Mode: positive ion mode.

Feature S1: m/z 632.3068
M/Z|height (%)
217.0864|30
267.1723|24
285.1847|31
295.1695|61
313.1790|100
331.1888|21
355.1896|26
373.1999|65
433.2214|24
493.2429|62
Likely formula C33H42O11 ([M+NH4]+, ion C33H46NO11+). Confidence 0.99. RT = 3.6 min.
Peak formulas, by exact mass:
  493.2429 C26H37O9+
  433.2214 C24H33O7+
  373.1999 C22H29O5+
  355.1896 C22H27O4+
  331.1888 C20H27O4+
  313.1790 C20H25O3+
  295.1695 C20H23O2+
  285.1847 C19H25O2+
  267.1723 C19H23O+
  217.0864 C13H13O3+

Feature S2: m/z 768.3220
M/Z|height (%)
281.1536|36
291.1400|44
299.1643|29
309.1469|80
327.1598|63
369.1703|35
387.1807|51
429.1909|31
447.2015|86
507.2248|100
Likely formula C40H46O14 ([M+NH4]+, ion C40H50NO14+). Confidence 0.95. RT = 3.8 min.
Peak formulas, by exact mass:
  507.2248 C26H35O10+
  369.1703 C22H25O5+
  327.1598 C20H23O4+
  309.1469 C20H21O3+
  299.1643 C19H23O3+
  281.1536 C19H21O2+

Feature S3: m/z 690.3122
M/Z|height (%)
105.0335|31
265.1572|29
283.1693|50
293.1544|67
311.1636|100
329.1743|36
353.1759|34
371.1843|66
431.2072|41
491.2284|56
Likely formula C35H44O13 ([M+NH4]+, ion C35H48NO13+). Confidence 0.97. RT = 3.3 min.
Peak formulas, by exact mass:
  491.2284 C26H35O9+
  371.1843 C22H27O5+
  329.1743 C20H25O4+
  311.1636 C20H23O3+
  293.1544 C20H21O2+
  283.1693 C19H23O2+
  265.1572 C19H21O+
  105.0335 C7H5O+

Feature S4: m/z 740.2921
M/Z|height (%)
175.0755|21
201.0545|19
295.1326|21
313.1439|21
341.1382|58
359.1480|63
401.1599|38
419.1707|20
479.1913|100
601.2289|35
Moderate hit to Kansuinine B, C=C1C(OC(=O)c2ccccc2)C(O)C(=O)C(C)(C)C2OC2C(C)C(=O)C2(OC(C)=O)C(C1OC(=O)c1ccccc1)C(OC(C)=O)C(C)(O)C2O; C38H42O14 as [M+NH4]+. The formula is firmer than the structure. Class: Carboxylic acids and derivatives. RT = 4.2 min.
Peak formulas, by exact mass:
  479.1913 C24H31O10+
  359.1480 C20H23O6+
  341.1382 C20H21O5+
  313.1439 C19H21O4+
  295.1326 C19H19O3+
  201.0545 C12H9O3+
  175.0755 C11H11O2+

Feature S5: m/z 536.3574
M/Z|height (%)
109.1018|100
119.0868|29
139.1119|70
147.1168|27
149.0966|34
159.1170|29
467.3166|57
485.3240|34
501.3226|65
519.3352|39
Likely formula C30H46O7 ([M+NH4]+, ion C30H50NO7+). Confidence 0.96. RT = 4.3 min.
Peak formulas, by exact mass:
  519.3352 C30H47O7+ (loss of NH3)
  501.3226 C30H45O6+ (loss of H2O + NH3)
  159.1170 C12H15+
  149.0966 C10H13O+
  147.1168 C11H15+
  139.1119 C9H15O+
  119.0868 C9H11+
  109.1018 C8H13+

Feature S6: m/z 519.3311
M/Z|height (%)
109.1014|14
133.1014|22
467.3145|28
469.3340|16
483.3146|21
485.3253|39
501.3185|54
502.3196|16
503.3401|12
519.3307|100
Ion formula probably C30H47O7+. This ion alone may not settle the call. Confidence 0.81. RT = 3.8 min.
Peak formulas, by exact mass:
  519.3307 C30H47O7+ (precursor)
  501.3185 C30H45O6+ (loss of H2O)
  483.3146 C30H43O5+ (loss of 2 H2O)
  109.1014 C8H13+

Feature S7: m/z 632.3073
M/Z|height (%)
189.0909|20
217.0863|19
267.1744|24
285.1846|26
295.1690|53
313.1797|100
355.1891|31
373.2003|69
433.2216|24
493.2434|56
Likely formula C33H42O11 ([M+NH4]+, ion C33H46NO11+). Confidence 0.99. RT = 3.9 min.
Peak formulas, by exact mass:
  493.2434 C26H37O9+
  433.2216 C24H33O7+
  373.2003 C22H29O5+
  355.1891 C22H27O4+
  313.1797 C20H25O3+
  295.1690 C20H23O2+
  285.1846 C19H25O2+
  267.1744 C19H23O+
  217.0863 C13H13O3+
  189.0909 C12H13O2+

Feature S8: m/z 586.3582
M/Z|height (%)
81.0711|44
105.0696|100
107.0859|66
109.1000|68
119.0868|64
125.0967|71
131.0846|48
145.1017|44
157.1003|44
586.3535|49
Likely formula C30H48O10 ([M+NH4]+, ion C30H52NO10+). Confidence 0.93. RT = 3.8 min.
Peak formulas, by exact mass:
  586.3535 C30H52NO10+ (precursor)
  157.1003 C12H13+
  145.1017 C11H13+
  131.0846 C10H11+
  125.0967 C8H13O+
  119.0868 C9H11+
  109.1000 C8H13+
  107.0859 C8H11+
  105.0696 C8H9+
  81.0711 C6H9+

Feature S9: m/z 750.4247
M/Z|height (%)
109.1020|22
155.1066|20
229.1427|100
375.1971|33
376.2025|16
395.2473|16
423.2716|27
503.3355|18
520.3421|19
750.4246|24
Unassigned. RT = 3.6 min

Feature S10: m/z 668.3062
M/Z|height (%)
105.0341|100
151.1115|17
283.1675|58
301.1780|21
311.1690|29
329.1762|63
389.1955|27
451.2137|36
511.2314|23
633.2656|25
Likely formula C36H42O11 ([M+NH4]+, ion C36H46NO11+). Confidence 0.97. RT = 3.5 min.
Peak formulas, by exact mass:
  633.2656 C36H41O10+ (loss of H2O + NH3)
  511.2314 C29H35O8+
  389.1955 C22H29O6+
  311.1690 C13H27O8+
  301.1780 C19H25O3+
  283.1675 C19H23O2+
  151.1115 C10H15O+
  105.0341 C7H5O+

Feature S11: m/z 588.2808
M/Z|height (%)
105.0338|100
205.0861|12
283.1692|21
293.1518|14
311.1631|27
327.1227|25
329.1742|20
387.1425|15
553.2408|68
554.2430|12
Likely formula C31H38O10 ([M+NH4]+, ion C31H42NO10+). Confidence 0.94. RT = 4.2 min.
Peak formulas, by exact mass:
  553.2408 C31H37O9+ (loss of H2O + NH3)
  387.1425 C21H23O7+
  329.1742 C20H25O4+
  327.1227 C19H19O5+
  311.1631 C20H23O3+
  293.1518 C20H21O2+
  283.1692 C19H23O2+
  205.0861 C12H13O3+
  105.0338 C7H5O+

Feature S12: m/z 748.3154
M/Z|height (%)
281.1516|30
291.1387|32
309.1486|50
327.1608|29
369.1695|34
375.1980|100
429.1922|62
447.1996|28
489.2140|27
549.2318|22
Composition C37H50NO15+; not identified further. Confidence 1.00. RT = 4.0 min.
Peak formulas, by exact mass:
  549.2318 C28H37O11+
  447.1996 C24H31O8+
  369.1695 C22H25O5+
  309.1486 C20H21O3+
  291.1387 C20H19O2+
  281.1516 C19H21O2+

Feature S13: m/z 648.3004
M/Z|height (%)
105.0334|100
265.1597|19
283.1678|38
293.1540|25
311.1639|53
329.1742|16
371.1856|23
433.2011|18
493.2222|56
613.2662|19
Likely formula C33H42O12 ([M+NH4]+, ion C33H46NO12+). Confidence 0.94. RT = 3.8 min.
Peak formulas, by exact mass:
  613.2662 C33H41O11+ (loss of H2O + NH3)
  493.2222 C22H37O12+
  433.2011 C20H33O10+
  371.1856 C22H27O5+
  329.1742 C20H25O4+
  311.1639 C20H23O3+
  293.1540 C20H21O2+
  283.1678 C19H23O2+
  265.1597 C19H21O+
  105.0334 C7H5O+

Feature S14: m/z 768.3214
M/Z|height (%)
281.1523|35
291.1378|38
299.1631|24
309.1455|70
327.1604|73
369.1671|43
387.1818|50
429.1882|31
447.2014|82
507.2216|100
Likely formula C40H46O14 ([M+NH4]+, ion C40H50NO14+). Confidence 0.98. RT = 4.1 min.
Peak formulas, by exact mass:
  507.2216 C26H35O10+
  429.1882 C24H29O7+
  309.1455 C20H21O3+
  299.1631 C19H23O3+
  291.1378 C20H19O2+
  281.1523 C19H21O2+

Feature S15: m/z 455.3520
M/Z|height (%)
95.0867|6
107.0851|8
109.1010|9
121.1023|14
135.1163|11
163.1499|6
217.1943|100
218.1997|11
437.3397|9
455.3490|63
Composition C30H47O3+; not identified further. Confidence 1.00. RT = 3.8 min.
Peak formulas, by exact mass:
  455.3490 C30H47O3+ (precursor)
  437.3397 C30H45O2+ (loss of H2O)
  217.1943 C16H25+
  135.1163 C10H15+
  109.1010 C8H13+
  107.0851 C8H11+
  95.0867 C7H11+

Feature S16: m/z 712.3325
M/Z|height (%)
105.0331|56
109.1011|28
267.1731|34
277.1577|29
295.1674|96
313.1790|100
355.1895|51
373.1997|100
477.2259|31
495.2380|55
Likely formula C38H46O12 ([M+NH4]+, ion C38H50NO12+). Confidence 0.99. RT = 4.2 min.
Peak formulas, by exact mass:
  477.2259 C29H33O6+
  373.1997 C22H29O5+
  355.1895 C22H27O4+
  313.1790 C20H25O3+
  295.1674 C20H23O2+
  277.1577 C20H21O+
  267.1731 C19H23O+
  109.1011 C8H13+
  105.0331 C7H5O+

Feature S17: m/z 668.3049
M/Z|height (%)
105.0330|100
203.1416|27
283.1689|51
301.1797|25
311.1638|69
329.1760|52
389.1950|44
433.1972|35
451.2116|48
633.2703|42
Composition C36H46NO11+; not identified further. Confidence 1.00. RT = 3.7 min.
Peak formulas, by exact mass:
  633.2703 C36H41O10+ (loss of H2O + NH3)
  433.1972 C27H29O5+
  389.1950 C22H29O6+
  311.1638 C20H23O3+
  301.1797 C19H25O3+
  283.1689 C19H23O2+
  203.1416 C14H19O+
  105.0330 C7H5O+

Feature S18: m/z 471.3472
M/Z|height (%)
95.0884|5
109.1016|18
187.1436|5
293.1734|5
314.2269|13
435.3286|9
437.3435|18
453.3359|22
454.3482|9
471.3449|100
Composition C30H47O4+; not identified further. Confidence 0.97. RT = 4.3 min.
Peak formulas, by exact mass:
  471.3449 C30H47O4+ (precursor)
  453.3359 C30H45O3+ (loss of H2O)
  435.3286 C30H43O2+ (loss of 2 H2O)
  293.1734 C17H25O4+
  109.1016 C8H13+

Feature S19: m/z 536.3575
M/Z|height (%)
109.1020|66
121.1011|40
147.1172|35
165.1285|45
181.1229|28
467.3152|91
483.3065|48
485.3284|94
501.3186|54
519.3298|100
Composition C30H50NO7+; not identified further. Confidence 0.99. RT = 3.4 min.
Peak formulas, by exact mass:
  519.3298 C30H47O7+ (loss of NH3)
  501.3186 C30H45O6+ (loss of H2O + NH3)
  483.3065 C30H43O5+ (loss of 2 H2O + NH3)
  181.1229 C11H17O2+
  165.1285 C11H17O+
  147.1172 C11H15+
  109.1020 C8H13+

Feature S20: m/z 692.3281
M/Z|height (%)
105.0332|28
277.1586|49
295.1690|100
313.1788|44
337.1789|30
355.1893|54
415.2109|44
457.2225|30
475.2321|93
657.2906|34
Likely formula C35H46O13 ([M+NH4]+, ion C35H50NO13+). Class: Prenol lipids. Confidence 0.93. RT = 3.9 min.
Peak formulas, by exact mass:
  657.2906 C35H45O12+ (loss of H2O + NH3)
  415.2109 C24H31O6+
  355.1893 C22H27O4+
  337.1789 C22H25O3+
  313.1788 C20H25O3+
  295.1690 C20H23O2+
  277.1586 C20H21O+
  105.0332 C7H5O+

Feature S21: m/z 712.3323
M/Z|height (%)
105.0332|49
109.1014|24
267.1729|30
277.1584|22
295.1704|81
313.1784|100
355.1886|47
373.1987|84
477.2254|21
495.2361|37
Likely formula C38H46O12 ([M+NH4]+, ion C38H50NO12+). Confidence 0.97. RT = 3.7 min.
Peak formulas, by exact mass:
  495.2361 C29H35O7+
  477.2254 C29H33O6+
  355.1886 C22H27O4+
  313.1784 C20H25O3+
  295.1704 C20H23O2+
  277.1584 C20H21O+
  267.1729 C19H23O+
  109.1014 C8H13+
  105.0332 C7H5O+

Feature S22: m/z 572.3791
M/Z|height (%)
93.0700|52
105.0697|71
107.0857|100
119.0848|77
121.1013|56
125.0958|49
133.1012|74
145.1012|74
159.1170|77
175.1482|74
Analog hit: a known compound | C=C1C(OC2OC(CO)C(O)C(O)C2O)CC2C(C)(C)C(O)CCC2(C)C1CCC(C)=CCO | [M+NH4]+ | delta +70.0419 | +C4H6O. Likely C30H50O9, observed as [M+NH4]+. Treat the relationship as a lead only. RT = 3.6 min.
Peak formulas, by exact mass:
  175.1482 C13H19+
  159.1170 C12H15+
  145.1012 C11H13+
  125.0958 C8H13O+
  119.0848 C9H11+
  107.0857 C8H11+
  105.0697 C8H9+
  93.0700 C7H9+

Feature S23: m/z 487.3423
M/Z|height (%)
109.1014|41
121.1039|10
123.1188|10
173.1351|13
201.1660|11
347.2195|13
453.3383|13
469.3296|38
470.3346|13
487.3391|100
Composition C30H47O5+; not identified further. Confidence 0.95. RT = 4.2 min.
Peak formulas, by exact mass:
  487.3391 C30H47O5+ (precursor)
  469.3296 C30H45O4+ (loss of H2O)
  347.2195 C21H31O4+
  109.1014 C8H13+

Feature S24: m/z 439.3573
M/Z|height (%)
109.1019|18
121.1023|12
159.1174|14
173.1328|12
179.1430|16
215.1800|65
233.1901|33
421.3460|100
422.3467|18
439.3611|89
Composition C30H47O2+; not identified further. Confidence 1.00. RT = 4.0 min.
Peak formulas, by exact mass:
  439.3611 C30H47O2+ (precursor)
  421.3460 C30H45O+ (loss of H2O)
  233.1901 C16H25O+
  215.1800 C16H23+
  179.1430 C12H19O+
  173.1328 C13H17+
  159.1174 C12H15+
  109.1019 C8H13+

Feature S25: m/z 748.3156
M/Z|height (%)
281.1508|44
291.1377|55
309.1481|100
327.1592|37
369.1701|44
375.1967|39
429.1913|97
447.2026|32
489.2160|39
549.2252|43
Composition C37H50NO15+; not identified further. Confidence 1.00. RT = 3.8 min.
Peak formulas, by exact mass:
  369.1701 C22H25O5+
  327.1592 C20H23O4+
  309.1481 C20H21O3+
  291.1377 C20H19O2+
  281.1508 C19H21O2+

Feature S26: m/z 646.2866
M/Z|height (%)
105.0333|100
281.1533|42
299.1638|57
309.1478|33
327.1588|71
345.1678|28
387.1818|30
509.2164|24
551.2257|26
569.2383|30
Likely formula C33H40O12 ([M+NH4]+, ion C33H44NO12+). Confidence 0.99. RT = 4.2 min.
Peak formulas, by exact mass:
  569.2383 C31H37O10+ (loss of C2H7NO2)
  551.2257 C31H35O9+ (loss of C2H9NO3)
  509.2164 C29H33O8+
  345.1678 C20H25O5+
  327.1588 C20H23O4+
  309.1478 C20H21O3+
  299.1638 C19H23O3+
  281.1533 C19H21O2+
  105.0333 C7H5O+

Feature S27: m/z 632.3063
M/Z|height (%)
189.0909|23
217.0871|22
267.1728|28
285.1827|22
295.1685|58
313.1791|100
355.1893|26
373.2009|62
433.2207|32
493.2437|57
Likely formula C33H42O11 ([M+NH4]+, ion C33H46NO11+). Confidence 0.99. RT = 3.4 min.
Peak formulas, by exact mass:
  493.2437 C26H37O9+
  433.2207 C24H33O7+
  373.2009 C22H29O5+
  355.1893 C22H27O4+
  313.1791 C20H25O3+
  295.1685 C20H23O2+
  285.1827 C19H25O2+
  267.1728 C19H23O+
  217.0871 C13H13O3+
  189.0909 C12H13O2+

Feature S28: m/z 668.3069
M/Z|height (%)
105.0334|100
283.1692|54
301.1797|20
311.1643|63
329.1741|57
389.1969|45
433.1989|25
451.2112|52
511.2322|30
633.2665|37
Likely formula C36H42O11 ([M+NH4]+, ion C36H46NO11+). Confidence 0.98. RT = 4.2 min.
Peak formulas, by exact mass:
  633.2665 C36H41O10+ (loss of H2O + NH3)
  511.2322 C29H35O8+
  433.1989 C27H29O5+
  329.1741 C20H25O4+
  311.1643 C20H23O3+
  301.1797 C19H25O3+
  283.1692 C19H23O2+
  105.0334 C7H5O+

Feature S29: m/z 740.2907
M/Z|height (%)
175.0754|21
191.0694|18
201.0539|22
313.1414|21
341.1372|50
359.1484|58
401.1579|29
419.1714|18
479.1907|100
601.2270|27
Tentative: Kansuinine B (C38H42O14, [M+NH4]+), c1ccc(C(=O)OC2C(=C)C(OC(=O)c3ccccc3)C(O)C(=O)C(C)(C)C3OC3C(C)C(=O)C3(OC(C)=O)C2C(OC(C)=O)C(C)(O)C3O)cc1, or a close isomer. Compound class: Organic acids and derivatives > Carboxylic acids and derivatives. RT = 3.9 min.
Peak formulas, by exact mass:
  479.1907 C24H31O10+
  401.1579 C22H25O7+
  359.1484 C20H23O6+
  341.1372 C20H21O5+
  313.1414 C19H21O4+
  201.0539 C12H9O3+
  191.0694 C11H11O3+
  175.0754 C11H11O2+

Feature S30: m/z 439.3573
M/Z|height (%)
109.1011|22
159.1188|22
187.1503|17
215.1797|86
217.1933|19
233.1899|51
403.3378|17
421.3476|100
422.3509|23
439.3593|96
Composition C30H47O2+; not identified further. Confidence 1.00. RT = 3.7 min.
Peak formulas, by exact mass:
  439.3593 C30H47O2+ (precursor)
  421.3476 C30H45O+ (loss of H2O)
  403.3378 C30H43+ (loss of 2 H2O)
  233.1899 C16H25O+
  217.1933 C16H25+
  215.1797 C16H23+
  109.1011 C8H13+

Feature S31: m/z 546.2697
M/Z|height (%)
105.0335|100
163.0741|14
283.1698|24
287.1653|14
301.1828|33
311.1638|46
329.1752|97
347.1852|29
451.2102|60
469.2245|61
Composition C29H40NO9+; not identified further. Confidence 0.99. RT = 3.6 min.
Peak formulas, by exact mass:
  469.2245 C27H33O7+ (loss of C2H7NO2)
  451.2102 C27H31O6+ (loss of C2H9NO3)
  347.1852 C20H27O5+
  329.1752 C20H25O4+
  311.1638 C20H23O3+
  287.1653 C18H23O3+
  283.1698 C19H23O2+
  163.0741 C10H11O2+
  105.0335 C7H5O+

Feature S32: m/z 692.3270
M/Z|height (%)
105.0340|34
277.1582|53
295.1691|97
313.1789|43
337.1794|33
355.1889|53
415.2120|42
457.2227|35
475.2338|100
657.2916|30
Likely formula C35H46O13 ([M+NH4]+, ion C35H50NO13+). Class: Prenol lipids. Confidence 0.94. RT = 3.7 min.
Peak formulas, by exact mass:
  657.2916 C35H45O12+ (loss of H2O + NH3)
  355.1889 C22H27O4+
  337.1794 C22H25O3+
  313.1789 C20H25O3+
  295.1691 C20H23O2+
  277.1582 C20H21O+
  105.0340 C7H5O+

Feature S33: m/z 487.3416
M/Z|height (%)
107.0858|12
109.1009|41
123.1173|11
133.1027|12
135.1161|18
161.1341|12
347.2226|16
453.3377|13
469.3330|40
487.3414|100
Composition C30H47O5+; not identified further. Confidence 1.00. RT = 3.7 min.
Peak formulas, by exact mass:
  487.3414 C30H47O5+ (precursor)
  469.3330 C30H45O4+ (loss of H2O)
  347.2226 C21H31O4+
  135.1161 C10H15+
  123.1173 C9H15+
  109.1009 C8H13+
  107.0858 C8H11+

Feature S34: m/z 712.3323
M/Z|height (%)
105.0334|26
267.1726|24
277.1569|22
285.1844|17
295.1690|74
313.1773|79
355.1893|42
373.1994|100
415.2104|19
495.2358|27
Likely formula C38H46O12 ([M+NH4]+, ion C38H50NO12+). Confidence 0.97. RT = 3.4 min.
Peak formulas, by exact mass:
  495.2358 C29H35O7+
  415.2104 C24H31O6+
  373.1994 C22H29O5+
  355.1893 C22H27O4+
  313.1773 C20H25O3+
  295.1690 C20H23O2+
  285.1844 C19H25O2+
  277.1569 C20H21O+
  267.1726 C19H23O+
  105.0334 C7H5O+

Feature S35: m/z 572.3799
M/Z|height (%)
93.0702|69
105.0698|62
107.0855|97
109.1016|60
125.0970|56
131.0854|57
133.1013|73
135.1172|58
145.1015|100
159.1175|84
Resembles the [M+NH4]+ spectrum of a known compound (C=C1C(OC2OC(CO)C(O)C(O)C2O)CC2C(C)(C)C(O)CCC2(C)C1CCC(C)=CCO, m/z 502.3374); the precursor differs by +C4H6O. Formula C30H50O9, [M+NH4]+. The scaffold is a hypothesis. RT = 3.8 min.
Peak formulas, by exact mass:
  159.1175 C12H15+
  145.1015 C11H13+
  135.1172 C10H15+
  131.0854 C10H11+
  125.0970 C8H13O+
  109.1016 C8H13+
  107.0855 C8H11+
  105.0698 C8H9+
  93.0702 C7H9+

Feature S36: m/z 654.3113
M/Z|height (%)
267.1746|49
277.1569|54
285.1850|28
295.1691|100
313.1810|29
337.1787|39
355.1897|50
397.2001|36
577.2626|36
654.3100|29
Likely formula C32H44O13 ([M+NH4]+, ion C32H48NO13+). Confidence 0.99. RT = 4.3 min.
Peak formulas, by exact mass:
  654.3100 C32H48NO13+ (precursor)
  577.2626 C30H41O11+ (loss of C2H7NO2)
  397.2001 C24H29O5+
  355.1897 C22H27O4+
  337.1787 C22H25O3+
  313.1810 C20H25O3+
  295.1691 C20H23O2+
  285.1850 C19H25O2+
  277.1569 C20H21O+
  267.1746 C19H23O+

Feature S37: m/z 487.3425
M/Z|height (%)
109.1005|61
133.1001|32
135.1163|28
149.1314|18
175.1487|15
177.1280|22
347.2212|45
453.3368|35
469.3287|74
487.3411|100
Composition C30H47O5+; not identified further. Confidence 1.00. RT = 4.0 min.
Peak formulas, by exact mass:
  487.3411 C30H47O5+ (precursor)
  469.3287 C30H45O4+ (loss of H2O)
  347.2212 C21H31O4+
  177.1280 C12H17O+
  175.1487 C13H19+
  149.1314 C11H17+
  135.1163 C10H15+
  109.1005 C8H13+

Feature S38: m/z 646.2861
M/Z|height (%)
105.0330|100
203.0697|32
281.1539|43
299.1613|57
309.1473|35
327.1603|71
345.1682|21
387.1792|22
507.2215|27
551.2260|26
Likely formula C33H40O12 ([M+NH4]+, ion C33H44NO12+). Confidence 0.98. RT = 3.9 min.
Peak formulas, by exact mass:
  551.2260 C31H35O9+ (loss of C2H9NO3)
  507.2215 C26H35O10+
  387.1792 C22H27O6+
  345.1682 C20H25O5+
  327.1603 C20H23O4+
  309.1473 C20H21O3+
  299.1613 C19H23O3+
  281.1539 C19H21O2+
  203.0697 C12H11O3+
  105.0330 C7H5O+

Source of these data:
Organism: Euphorbia cyparissias
Acquired on: Maxis II q-TOF
Preparation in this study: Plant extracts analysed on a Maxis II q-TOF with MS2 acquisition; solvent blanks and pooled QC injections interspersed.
Study: Various plant parts
